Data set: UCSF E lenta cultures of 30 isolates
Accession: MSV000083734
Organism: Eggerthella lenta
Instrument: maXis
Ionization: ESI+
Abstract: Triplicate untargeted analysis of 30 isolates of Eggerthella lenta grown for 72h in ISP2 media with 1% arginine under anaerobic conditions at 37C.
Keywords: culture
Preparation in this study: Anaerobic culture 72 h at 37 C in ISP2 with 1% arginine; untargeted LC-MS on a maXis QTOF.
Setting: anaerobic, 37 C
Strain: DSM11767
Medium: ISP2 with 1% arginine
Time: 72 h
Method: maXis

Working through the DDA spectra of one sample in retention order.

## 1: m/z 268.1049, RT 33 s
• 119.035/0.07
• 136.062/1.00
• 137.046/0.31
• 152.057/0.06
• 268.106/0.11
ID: [M+H]+ of C10H13N5O4: Adenosine, Nc1ncnc2c1ncn2C1OC(CO)C(O)C1O. Likely class: Purine nucleosides.
Possible structures for C10H13N5O4 [M+H]+ (probability): Adenosine, Nc1ncnc2c1ncn2C1OC(CO)C(O)C1O: 0.91; none of these: 0.09
Assigned peaks: 136.062 C5H6N5+ protonated adenine; 137.046 C5H5N4O+ (loss of C5H9NO3); 152.057 C5H6N5O+ (loss of C5H8O3); 268.106 C10H14N5O4+ (precursor)

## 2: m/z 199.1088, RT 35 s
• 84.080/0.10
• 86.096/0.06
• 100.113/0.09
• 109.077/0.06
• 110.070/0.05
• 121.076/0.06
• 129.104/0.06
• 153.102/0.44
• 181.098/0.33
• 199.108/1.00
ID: Composition C9H15N2O3+; not identified further.
Assigned peaks: 84.080 C5H10N+ (loss of C4H5NO3); 86.096 C5H12N+ (loss of C4H3NO3); 100.113 C6H14N+ (loss of C3HNO3); 109.077 C6H9N2+ (loss of C3H6O3); 121.076 C7H9N2+ (loss of C2H6O3); 153.102 C8H13N2O+ (loss of CH2O2); 181.098 C9H13N2O2+ (loss of H2O); 199.108 C9H15N2O3+ (precursor)

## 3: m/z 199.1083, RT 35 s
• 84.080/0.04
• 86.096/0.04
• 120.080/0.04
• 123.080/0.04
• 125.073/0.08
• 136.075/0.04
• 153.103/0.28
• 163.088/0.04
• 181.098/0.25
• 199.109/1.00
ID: Composition C9H15N2O3+; not identified further.
Assigned peaks: 84.080 C5H10N+ (loss of C4H5NO3); 86.096 C5H12N+ (loss of C4H3NO3); 120.080 C8H10N+ (loss of CH5NO3); 123.080 C8H11O+ (loss of CH4N2O2); 136.075 C8H10NO+ (loss of CH5NO2); 153.103 C8H13N2O+ (loss of CH2O2); 163.088 C9H11N2O+ (loss of 2 H2O); 181.098 C9H13N2O2+ (loss of H2O); 199.109 C9H15N2O3+ (precursor)

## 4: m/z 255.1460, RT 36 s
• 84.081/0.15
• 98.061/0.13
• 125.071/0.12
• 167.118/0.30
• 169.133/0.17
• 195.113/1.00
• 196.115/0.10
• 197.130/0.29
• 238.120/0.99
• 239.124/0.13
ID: Best ion formula, uncertain: C11H19N4O3+.
Assigned peaks: 84.081 C5H10N+ (loss of C6H9N3O3); 98.061 C5H8NO+ (loss of C6H11N3O2); 125.071 C6H9N2O+ (loss of C5H10N2O2); 167.118 C9H15N2O+ (loss of C2H4N2O2); 169.133 C9H17N2O+ (loss of C2H2N2O2); 195.113 C10H15N2O2+ (loss of CH4N2O); 197.130 C10H17N2O2+ (loss of CH2N2O); 238.120 C11H16N3O3+ (loss of NH3)

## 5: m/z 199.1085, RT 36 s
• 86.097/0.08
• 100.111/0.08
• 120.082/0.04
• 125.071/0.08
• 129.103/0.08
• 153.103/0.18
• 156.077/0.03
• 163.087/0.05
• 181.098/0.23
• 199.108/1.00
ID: Composition C9H15N2O3+; not identified further.
Assigned peaks: 86.097 C5H12N+ (loss of C4H3NO3); 100.111 C6H14N+ (loss of C3HNO3); 120.082 C8H10N+ (loss of CH5NO3); 125.071 C6H9N2O+ (loss of C3H6O2); 129.103 C6H13N2O+ (loss of C3H2O2); 153.103 C8H13N2O+ (loss of CH2O2); 163.087 C9H11N2O+ (loss of 2 H2O); 181.098 C9H13N2O2+ (loss of H2O); 199.108 C9H15N2O3+ (precursor)

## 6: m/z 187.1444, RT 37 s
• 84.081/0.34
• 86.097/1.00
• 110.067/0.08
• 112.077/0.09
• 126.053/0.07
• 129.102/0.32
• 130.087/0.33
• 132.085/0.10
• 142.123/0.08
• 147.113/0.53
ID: Composition C9H19N2O2+; not identified further.
Assigned peaks: 84.081 C5H10N+ (loss of C4H9NO2); 86.097 C5H12N+ (loss of C4H7NO2); 112.077 C6H10NO+ (loss of C3H9NO); 129.102 C6H13N2O+ (loss of C3H6O); 130.087 C6H12NO2+ (loss of C3H7N); 142.123 C8H16NO+ (loss of CH3NO); 147.113 C6H15N2O2+ (loss of C3H4)

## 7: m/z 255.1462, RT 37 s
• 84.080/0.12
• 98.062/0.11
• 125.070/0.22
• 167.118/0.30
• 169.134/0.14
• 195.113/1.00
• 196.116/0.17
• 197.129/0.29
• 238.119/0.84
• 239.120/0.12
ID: Best ion formula, uncertain: C11H19N4O3+.
Assigned peaks: 84.080 C5H10N+ (loss of C6H9N3O3); 125.070 C6H9N2O+ (loss of C5H10N2O2); 167.118 C9H15N2O+ (loss of C2H4N2O2); 169.134 C9H17N2O+ (loss of C2H2N2O2); 195.113 C10H15N2O2+ (loss of CH4N2O); 197.129 C10H17N2O2+ (loss of CH2N2O); 238.119 C11H16N3O3+ (loss of NH3)

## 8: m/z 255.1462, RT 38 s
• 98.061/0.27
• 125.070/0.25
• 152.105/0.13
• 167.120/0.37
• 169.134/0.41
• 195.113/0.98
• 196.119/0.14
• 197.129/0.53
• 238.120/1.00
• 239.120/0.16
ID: Best ion formula, uncertain: C11H19N4O3+.
Assigned peaks: 98.061 C5H8NO+ (loss of C6H11N3O2); 125.070 C6H9N2O+ (loss of C5H10N2O2); 152.105 C7H12N4+•; 169.134 C9H17N2O+ (loss of C2H2N2O2); 195.113 C10H15N2O2+ (loss of CH4N2O); 197.129 C10H17N2O2+ (loss of CH2N2O); 238.120 C11H16N3O3+ (loss of NH3)

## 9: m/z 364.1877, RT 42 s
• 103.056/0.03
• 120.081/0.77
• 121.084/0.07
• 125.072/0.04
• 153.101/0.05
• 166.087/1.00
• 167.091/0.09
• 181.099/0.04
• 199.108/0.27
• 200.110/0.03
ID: Ion C18H26N3O5+, likely [M+H]+ of C18H25N3O5; structure open.
Assigned peaks: 120.081 C8H10N+; 166.087 C9H12NO2+ (loss of C9H14N2O3); 181.099 C9H13N2O2+ (loss of C9H13NO3); 199.108 C9H15N2O3+ (loss of C9H11NO2)

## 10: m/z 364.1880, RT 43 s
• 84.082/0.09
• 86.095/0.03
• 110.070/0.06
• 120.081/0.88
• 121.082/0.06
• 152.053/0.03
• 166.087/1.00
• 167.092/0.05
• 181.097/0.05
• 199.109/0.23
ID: Ion C18H26N3O5+, likely [M+H]+ of C18H25N3O5; structure open.
Assigned peaks: 84.082 C5H10N+; 120.081 C8H10N+; 166.087 C9H12NO2+ (loss of C9H14N2O3); 181.097 C9H13N2O2+ (loss of C9H13NO3); 199.109 C9H15N2O3+ (loss of C9H11NO2)

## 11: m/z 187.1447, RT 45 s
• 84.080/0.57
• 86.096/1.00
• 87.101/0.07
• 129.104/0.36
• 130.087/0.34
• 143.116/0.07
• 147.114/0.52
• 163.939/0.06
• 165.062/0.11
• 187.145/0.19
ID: Composition C9H19N2O2+; not identified further.
Assigned peaks: 84.080 C5H10N+ (loss of C4H9NO2); 86.096 C5H12N+ (loss of C4H7NO2); 129.104 C6H13N2O+ (loss of C3H6O); 130.087 C6H12NO2+ (loss of C3H7N); 187.145 C9H19N2O2+ (precursor)

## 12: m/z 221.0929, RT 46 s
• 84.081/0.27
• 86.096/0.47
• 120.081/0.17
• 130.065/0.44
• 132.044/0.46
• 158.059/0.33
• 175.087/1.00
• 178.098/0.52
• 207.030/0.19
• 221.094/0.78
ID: Composition C11H13N2O3+; not identified further.
Possible structures for C11H12N2O3 [M+H]+ (probability): Oxindolylalanine, NC(CC1C(=O)Nc2ccccc21)C(=O)O: 0.32; 5-hydroxy-l-tryptophan, NC(Cc1c[nH]c2ccc(O)cc12)C(=O)O: 0.15; none of these: 0.53
Assigned peaks: 84.081 C5H10N+ (loss of C6H3NO3); 120.081 C8H10N+ (loss of C3H3NO3); 130.065 C9H8N+ (loss of C2H5NO3); 132.044 C8H6NO+ (loss of C3H7NO2); 175.087 C10H11N2O+ (loss of CH2O2); 221.094 C11H13N2O3+ (precursor)
